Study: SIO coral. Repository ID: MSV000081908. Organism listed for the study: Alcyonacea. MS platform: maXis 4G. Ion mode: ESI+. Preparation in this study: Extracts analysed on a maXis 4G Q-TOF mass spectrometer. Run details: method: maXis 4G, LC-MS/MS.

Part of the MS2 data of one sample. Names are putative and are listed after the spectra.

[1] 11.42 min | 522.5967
over 70%:
522.5969 [C36H76N+ precursor]
up to 10%:
270.3134 [C18H40N+]; 271.3218; 455.8554; 480.5232; 254.2827 [C17H36N+]
[2] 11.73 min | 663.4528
over 70%:
495.2633 [C30H40O4P+]
30 to 70%:
439.2004 [C26H32O4P+]; 663.4532 [C42H64O4P+ precursor]
10 to 30%:
383.1424; 607.3895 [C38H56O4P+ loss of C4H8]; 440.2063; 496.2648; 551.3289 [C34H48O4P+]; 327.0827; 608.3883
up to 10%:
497.2676; 384.1391; 441.2076; 475.2843; 483.3895; 439.1501; 552.3355
[3] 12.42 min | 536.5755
over 70%:
536.5765 [C36H74NO+ precursor]
10 to 30%:
282.2797 [C18H36NO+]; 284.2977
up to 10%:
326.3420 [C21H44NO+]; 283.2808

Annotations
1 (522.5967): Ion formula C36H76N+; adduct and structure open. Class: Organonitrogen compounds. (p = 0.97)
2 (663.4528): Tris(2,4-di-tert-butylphenyl)phosphate, C42H63O4P, [M+H]+, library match (level 2). SMILES CC(C)(C)c1ccc(OP(=O)(Oc2ccc(C(C)(C)C)cc2C(C)(C)C)Oc2ccc(C(C)(C)C)cc2C(C)(C)C)c(C(C)(C)C)c1. Compound class: Organic acids and derivatives > Organic phosphoric acids and derivatives.
3 (536.5755): Ion formula C36H74NO+; adduct and structure open. (p = 0.97).
Chance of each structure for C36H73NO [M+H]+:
  N-octadecyloctadecan-1-imine oxide, CCCCCCCCCCCCCCCCCC=[N+]([O-])CCCCCCCCCCCCCCCCCC, p=0.40
  N-octadecyloctadecanamide, CCCCCCCCCCCCCCCCCCNC(=O)CCCCCCCCCCCCCCCCC, p=0.22
  16-methyl-N-(16-methylheptadecyl)heptadecanamide, CC(C)CCCCCCCCCCCCCCCNC(=O)CCCCCCCCCCCCCCC(C)C, p=0.07
  none of these, p=0.31
